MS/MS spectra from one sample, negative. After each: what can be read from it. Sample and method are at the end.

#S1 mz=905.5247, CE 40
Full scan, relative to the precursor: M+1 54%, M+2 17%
strong (>30%): 905.5213 [C49H78O13P- (precursor)] 241.0127 [C6H10O8P-] 78.9592 [O3P-]
medium (5-30%): 535.8105 370.7476 303.7929 303.2343 [C20H31O2-] 152.9959 [C3H6O5P-] 112.9861 96.9698 [H2O4P-]
Annotation: [M-H]- of PI 20:4_20:4, C49H79O13P (rule-based lipid annotation). Retention time: 615 s.

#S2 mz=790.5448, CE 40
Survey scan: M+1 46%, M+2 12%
strong (>30%): 790.5445 [C45H77NO8P- (precursor)] 329.2493 [C22H33O2-] 327.2340 [C22H31O2-] 283.2652 [C18H35O2-] 281.2490 [C18H33O2-] 78.9592 [O3P-]
medium (5-30%): 303.8053 285.2599 [C21H33-] 162.8938 140.0122 [C2H7NO4P-]
Annotation: PE 40:6, C45H78NO8P, [M-H]-; phosphatidylethanolamine by its class-specific fragments. Retention time: 616 s.

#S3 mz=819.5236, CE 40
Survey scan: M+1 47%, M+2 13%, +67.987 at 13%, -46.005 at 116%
strong (>30%): 819.5204 [C46H76O10P- (precursor)] 327.2336 [C22H31O2-] 281.2492 [C18H33O2-]
medium (5-30%): 303.8073 303.2341 [C20H31O2-] 283.2634 [C18H35O2-] 283.2437 [C21H31-] 279.2332 [C18H31O2-] 152.9964 [C3H6O5P-] 78.9592 [O3P-]
Annotation: PG 18:1_22:6, C46H77O10P, [M-H]-; phosphatidylglycerol (or its isomer BMP) by its class-specific fragments. Retention time: 616 s.

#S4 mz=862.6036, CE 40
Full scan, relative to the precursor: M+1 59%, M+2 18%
strong (>30%): 802.5803 [C47H81NO7P- (loss of C2H4O2)] 327.2338 [C22H31O2-] 303.7998 283.2434 [C21H31-] 78.9592 [O3P-]
medium (5-30%): 762.8749 492.3465 [C25H51NO6P-] 290.3495 283.2639 [C18H35O2-] 113.1182
Annotation: C49H85NO9P-; most likely C48H84NO7P as [M+HCOO]-. No structure assigned. Likely class: Glycerophospholipids. (p = 0.92). Retention time: 617 s.

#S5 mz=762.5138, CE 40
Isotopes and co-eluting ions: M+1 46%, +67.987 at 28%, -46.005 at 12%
strong (>30%): 762.5143 [C43H73NO8P- (precursor)] 327.2338 [C22H31O2-] 283.2440 [C21H31-] 255.2335 [C16H31O2-] 78.9592 [O3P-]
medium (5-30%): 452.2797 196.0387 [C5H11NO5P-] 140.0123 [C2H7NO4P-] 59.0139 [C2H3O2-]
weak (<5%): 303.7903
Annotation: Fragments are those of a phosphatidylethanolamine. Mass fits PE 16:0_22:6, C43H74NO8P, as [M-H]-. Retention time: 617 s.

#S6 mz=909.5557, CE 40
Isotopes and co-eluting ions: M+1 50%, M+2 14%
strong (>30%): 909.5555 [C49H82O13P- (precursor)] 283.2644 [C18H35O2-] 78.9592 [O3P-]
medium (5-30%): 829.9490 419.2597 [C28H35O3-] 303.7998 241.0123 [C6H10O8P-] 152.9964 [C3H6O5P-] 112.9859 96.9699 [H2O4P-]
Annotation: PI 40:6, C49H83O13P, [M-H]-; phosphatidylinositol by its class-specific fragments. Retention time: 618 s.

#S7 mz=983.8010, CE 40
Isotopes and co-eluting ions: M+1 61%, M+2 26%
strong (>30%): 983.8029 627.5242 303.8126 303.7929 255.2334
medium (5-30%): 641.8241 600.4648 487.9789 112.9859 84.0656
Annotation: Not annotated. Retention time: 619 s.

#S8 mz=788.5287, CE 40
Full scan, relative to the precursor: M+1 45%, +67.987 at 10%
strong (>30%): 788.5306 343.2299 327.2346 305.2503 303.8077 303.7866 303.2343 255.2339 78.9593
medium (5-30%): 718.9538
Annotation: Not annotated. Retention time: 619 s.

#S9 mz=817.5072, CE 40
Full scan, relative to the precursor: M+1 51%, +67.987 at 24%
strong (>30%): 817.5071 [C46H74O10P- (precursor)] 327.2338 [C22H31O2-] 279.2335 [C18H31O2-] 78.9593 [O3P-]
medium (5-30%): 757.5644 749.5314 303.7957 283.2440 [C21H31-] 282.2528 152.9964 [C3H6O5P-]
Annotation: [M-H]- of PG 18:2_22:6, C46H75O10P (rule-based lipid annotation). Double-bond positions are not determined. Retention time: 619 s.

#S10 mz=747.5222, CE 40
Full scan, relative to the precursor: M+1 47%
strong (>30%): 747.5226 [C40H76O10P- (precursor)] 281.2492 [C18H33O2-] 255.2335 [C16H31O2-]
medium (5-30%): 152.9964 [C3H6O5P-] 78.9593 [O3P-]
weak (<5%): 465.2627 391.2274 303.8077 282.2526 171.0072
Annotation: Head-group and chain ions give phosphatidylglycerol (or its isomer BMP): PG 16:0_18:1, C40H77O10P, [M-H]-. Retention time: 619 s.

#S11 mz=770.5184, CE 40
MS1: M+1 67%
strong (>30%): 327.2338 [C22H31O2-] 283.2436 [C21H31-] 78.9592 [O3P-]
medium (5-30%): 770.5172 [C45H73NO7P- (precursor)] 460.2844 442.2748 [C23H41NO5P-] 303.8051 196.0386 [C5H11NO5P-] 140.0123 [C2H7NO4P-]
weak (<5%): 229.1970 [C17H25-]
Annotation: C45H73NO7P-; most likely C45H74NO7P as [M-H]-. No structure assigned. Likely class: Glycerophospholipids. (p = 1.00). Retention time: 619 s.

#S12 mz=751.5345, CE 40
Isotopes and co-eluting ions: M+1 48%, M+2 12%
strong (>30%): 303.2336 [C20H31O2-] 283.2648 [C18H35O2-]
medium (5-30%): 751.5352 [C43H76O8P- (precursor)] 465.2994 [C23H46O7P-] 259.2434 [C19H31-] 125.0013 [C2H6O4P-] 78.9592 [O3P-]
weak (<5%): 304.2372 181.0274 59.0139
Annotation: C43H76O8P-; most likely C43H77O8P as [M-H]-. No structure assigned. (p = 1.00). Retention time: 620 s.
Chance of each structure for C43H77O8P [M-H]-: CCCCCC=CCC=CCC=CCC=CCCCC(=O)OC(COC(=O)CCCCCCCCCCCCCCCCC)COP(=O)(O)OCC, p=0.46 | CCCCCC=CCC=CCC=CCCCCCCCCC(=O)OC(COC(=O)CCCCCCCC=CCCCCCC)COP(=O)(O)OCC, p=0.14 | CCC=CCC=CCC=CCC=CCCCCC(=O)OC(COC(=O)CCCCCCCCCCCCCCCCCCC)COP(=O)(O)OCC, p=0.06 | CCC=CCC=CCC=CCC=CCCCCCCC(=O)OC(COC(=O)CCCCCCCCCCCCCCCCCC)COP(=O)(O)OC, p=0.04 | other, p=0.30

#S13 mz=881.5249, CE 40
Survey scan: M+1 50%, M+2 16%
strong (>30%): 881.5238 [C47H78O13P- (precursor)] 279.2330 [C18H31O2-] 241.0125 [C6H10O8P-] 78.9592 [O3P-]
medium (5-30%): 856.4972 303.8071 303.2341 [C20H31O2-] 223.0015 [C6H8O7P-] 152.9964 [C3H6O5P-] 96.9699 [H2O4P-]
Annotation: Fragments are those of a phosphatidylinositol. Mass fits PI 18:2_20:4, C47H79O13P, as [M-H]-. Retention time: 620 s.

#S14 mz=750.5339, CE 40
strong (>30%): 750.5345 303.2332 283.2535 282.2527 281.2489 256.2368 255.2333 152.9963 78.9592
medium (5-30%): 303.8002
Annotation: Not annotated. Retention time: 620 s.

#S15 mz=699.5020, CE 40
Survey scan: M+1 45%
strong (>30%): 279.2335 [C18H31O2-] 255.2334 [C16H31O2-]
medium (5-30%): 699.5020 [C39H72O8P- (precursor)] 78.9592 [O3P-]
weak (<5%): 437.2677 [C21H42O7P-] 419.2587 303.7974 280.2372 181.0274 125.0013 [C2H6O4P-]
Annotation: C39H72O8P-; most likely C39H73O8P as [M-H]-. No structure assigned. (p = 0.99). Retention time: 621 s.
Chance of each structure for C39H73O8P [M-H]-: CCCCCC=CCC=CCCCCCCCC(=O)OCC(COP(=O)(O)OCC)OC(=O)CCCCCCCCCCCCCCC, p=0.30 | 1-palmitoyl-2-linoleoyl-glycero-3-phosphoethanol, CCCCCC=CCC=CCCCCCCCC(=O)OC(COC(=O)CCCCCCCCCCCCCCC)COP(=O)(O)OCC, p=0.29 | CCCCC=CCC=CCCCCCCCC(=O)OC(COC(=O)CCCCCCCCCCCCCCCC)COP(=O)(O)OCC, p=0.06 | CCCCCC=CCC=CCCCCCCCC(=O)OC(COC(=O)C(C)CCCCCCCCCCCCC)COP(=O)(O)OCC, p=0.05 | other, p=0.30

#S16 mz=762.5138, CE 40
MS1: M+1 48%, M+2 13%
strong (>30%): 327.2338 [C22H31O2-] 283.2437 [C21H31-] 255.2335 [C16H31O2-]
medium (5-30%): 762.5144 [C43H73NO8P- (precursor)] 452.2793 196.0386 [C5H11NO5P-] 140.0123 [C2H7NO4P-] 78.9592 [O3P-] 59.0139 [C2H3O2-]
weak (<5%): 229.1969 [C17H25-]
Annotation: Head-group and chain ions give phosphatidylethanolamine: PE 16:0_22:6, C43H74NO8P, [M-H]-. Double-bond positions are not determined. Retention time: 621 s.

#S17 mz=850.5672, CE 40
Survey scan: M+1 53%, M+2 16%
strong (>30%): 790.5442 [C45H77NO8P- (loss of C2H4O2)] 327.2338 [C22H31O2-] 255.2335 [C16H31O2-]
medium (5-30%): 480.3111 335.0514 303.7933 283.2986 283.2438 [C21H31-] 168.0426 [C4H11NO4P-] 78.9591 [O3P-]
Annotation: Head-group and chain ions give phosphatidylcholine: PC 16:0_22:6, C46H80NO8P, [M+HCOO]-. Retention time: 621 s.

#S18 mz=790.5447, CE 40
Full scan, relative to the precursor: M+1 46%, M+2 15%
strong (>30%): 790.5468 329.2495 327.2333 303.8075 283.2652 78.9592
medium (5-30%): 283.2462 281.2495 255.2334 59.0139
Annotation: No annotation. Retention time: 622 s.

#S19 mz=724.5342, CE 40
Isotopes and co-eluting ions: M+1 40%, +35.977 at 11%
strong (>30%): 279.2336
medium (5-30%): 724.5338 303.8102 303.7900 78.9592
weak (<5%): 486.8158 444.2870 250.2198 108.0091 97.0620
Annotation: Unassigned. Retention time: 622 s.

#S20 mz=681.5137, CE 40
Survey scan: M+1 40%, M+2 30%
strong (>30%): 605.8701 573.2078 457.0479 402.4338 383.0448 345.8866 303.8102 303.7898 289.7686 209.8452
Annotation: No annotation. Retention time: 623 s.

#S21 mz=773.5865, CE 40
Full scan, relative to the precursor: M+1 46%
strong (>30%): 713.5651 [C40H78N2O6P- (loss of C2H4O2)] 78.9592 [O3P-]
medium (5-30%): 327.2336 [C22H31O2-] 303.8044 283.2436 [C21H31-] 281.2491 [C18H33O2-] 168.0436 [C4H11NO4P-]
weak (<5%): 276.0559 165.1143 152.9964 [C3H6O5P-]
Annotation: SM 36:2;O2, C41H81N2O6P, [M+HCOO]-; sphingomyelin by its class-specific fragments. Only the total of carbons and double bonds is known. Retention time: 624 s.

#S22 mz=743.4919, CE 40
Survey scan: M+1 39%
strong (>30%): 743.4896 [C40H72O10P- (precursor)] 279.2340 [C18H31O2-] 253.2180 [C16H29O2-]
medium (5-30%): 725.7255 484.3607 303.8112 303.7906 189.0881 152.9964 [C3H6O5P-] 78.9592 [O3P-]
Annotation: Head-group and chain ions give phosphatidylglycerol (or its isomer BMP): PG 16:1_18:2, C40H73O10P, [M-H]-. Double-bond positions are not determined. Retention time: 624 s.

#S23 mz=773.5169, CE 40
strong (>30%): 713.5654 78.9592 [O3P-]
medium (5-30%): 773.5278 327.2340 [C22H31O2-] 303.8029 283.2437 [C21H31-] 281.2495 [C18H33O2-] 168.0438 [C8H8O4-•]
weak (<5%): 698.6519 528.9092
Annotation: C43H75NaO8P-; most likely C43H77O8P as [M+Na-2H]-. No structure assigned. This ion alone may not settle the call. (p = 0.91). Retention time: 624 s.

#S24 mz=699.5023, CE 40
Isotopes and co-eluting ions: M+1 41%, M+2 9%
strong (>30%): 279.2334 [C18H31O2-] 255.2334 [C16H31O2-]
medium (5-30%): 699.5016 [C39H72O8P- (precursor)] 125.0014 [C2H6O4P-] 78.9592 [O3P-]
weak (<5%): 437.2680 [C21H42O7P-] 419.2577 303.8057 181.0273 152.9957
Annotation: C39H72O8P-; most likely C39H73O8P as [M-H]-. No structure assigned. (p = 0.99). Retention time: 625 s.
Chance of each structure for C39H73O8P [M-H]-: CCCCCC=CCC=CCCCCCCCC(=O)OCC(COP(=O)(O)OCC)OC(=O)CCCCCCCCCCCCCCC, p=0.30 | 1-palmitoyl-2-linoleoyl-glycero-3-phosphoethanol, CCCCCC=CCC=CCCCCCCCC(=O)OC(COC(=O)CCCCCCCCCCCCCCC)COP(=O)(O)OCC, p=0.29 | CCCCC=CCC=CCCCCCCCC(=O)OC(COC(=O)CCCCCCCCCCCCCCCC)COP(=O)(O)OCC, p=0.06 | CCCCCC=CCC=CCCCCCCCC(=O)OC(COC(=O)C(C)CCCCCCCCCCCCC)COP(=O)(O)OCC, p=0.05 | other, p=0.30

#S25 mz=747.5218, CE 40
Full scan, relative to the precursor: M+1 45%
strong (>30%): 747.5218 [C40H76O10P- (precursor)] 281.2491 [C18H33O2-] 255.2334 [C16H31O2-]
medium (5-30%): 152.9962 [C3H6O5P-] 78.9592 [O3P-]
weak (<5%): 483.2718 391.2262 303.8066 171.0074 83.0599
Annotation: Head-group and chain ions give phosphatidylglycerol (or its isomer BMP): PG 16:0_18:1, C40H77O10P, [M-H]-. Retention time: 626 s.

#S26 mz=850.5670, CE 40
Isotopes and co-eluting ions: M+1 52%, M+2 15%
strong (>30%): 790.5447 327.2336 [C22H31O2-] 255.2334 [C16H31O2-] 78.9592 [O3P-]
medium (5-30%): 480.3102 [C23H47NO7P-] 303.8058 283.2431 [C21H31-] 168.0436 [C4H11NO4P-]
weak (<5%): 224.0699 [C7H15NO5P-] 59.0139
Annotation: Fragments are those of a phosphatidylcholine. Mass fits PC 16:0_22:6, C46H80NO8P, as [M+HCOO]-. Retention time: 626 s.

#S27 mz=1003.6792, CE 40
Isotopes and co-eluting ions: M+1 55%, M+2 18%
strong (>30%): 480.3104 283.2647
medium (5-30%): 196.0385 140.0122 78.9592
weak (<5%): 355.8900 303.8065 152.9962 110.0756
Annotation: No annotation. Retention time: 627 s.

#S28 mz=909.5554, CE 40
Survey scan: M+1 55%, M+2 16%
strong (>30%): 909.5557 [C49H82O13P- (precursor)] 283.2644 [C18H35O2-] 78.9592 [O3P-]
medium (5-30%): 581.3115 [C27H50O11P-] 419.2570 [C21H40O6P-] 327.2335 [C22H31O2-] 241.0123 [C6H10O8P-] 223.0017 [C6H8O7P-] 152.9963 [C3H6O5P-] 96.9698 [H2O4P-]
Annotation: Head-group and chain ions give phosphatidylinositol: PI 18:0_22:6, C49H83O13P, [M-H]-. Retention time: 627 s.

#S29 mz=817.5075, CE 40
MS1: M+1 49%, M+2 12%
strong (>30%): 817.5078 [C46H74O10P- (precursor)] 327.2335 [C22H31O2-] 279.2334 [C18H31O2-] 78.9592 [O3P-]
medium (5-30%): 303.7961 283.2443 [C21H31-] 171.0075 [C3H8O6P-] 152.9964 [C3H6O5P-]
weak (<5%): 340.0116 59.0140 [C2H3O2-]
Annotation: Head-group and chain ions give phosphatidylglycerol (or its isomer BMP): PG 18:2_22:6, C46H75O10P, [M-H]-. Retention time: 627 s.

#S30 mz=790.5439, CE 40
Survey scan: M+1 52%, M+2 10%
strong (>30%): 327.2336 [C22H31O2-] 283.2438 [C21H31-] 255.2335 [C16H31O2-]
medium (5-30%): 790.5455 [C45H77NO8P- (precursor)] 480.3093 [C23H47NO7P-] 303.7976 283.2645 [C18H35O2-] 251.2630 224.0697 [C7H15NO5P-] 78.9593 [O3P-]
Annotation: C45H77NO8P-; most likely C45H78NO8P as [M-H]-. No structure assigned. Likely class: Glycerophospholipids. (p = 0.97). Retention time: 628 s.
Chance of each structure for C45H78NO8P [M-H]-: PE-NMe2(16:0/22:6(4Z,7Z,10Z,13Z,16Z,19Z)), CCC=CCC=CCC=CCC=CCC=CCC=CCCC(=O)OC(COC(=O)CCCCCCCCCCCCCCC)COP(=O)(O)OCCN(C)C, p=0.22 | PE-NMe2(22:6(4Z,7Z,10Z,13Z,16Z,19Z)/16:0), CCC=CCC=CCC=CCC=CCC=CCC=CCCC(=O)OCC(COP(=O)(O)OCCN(C)C)OC(=O)CCCCCCCCCCCCCCC, p=0.17 | other, p=0.61

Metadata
Source: Homo sapiens
Acquired on: Thermo Q Exactive HF-X Orbitrap
Material: monocytes (cultured cells)
Method: reversed phase C18, negative mode
Treatment: untreated control
This injection: sample source: Cultured cells; chromatography: Reversed phase; ACQUITY UPLC BEH C18 (100 x 2.1mm,1.7um)
Project: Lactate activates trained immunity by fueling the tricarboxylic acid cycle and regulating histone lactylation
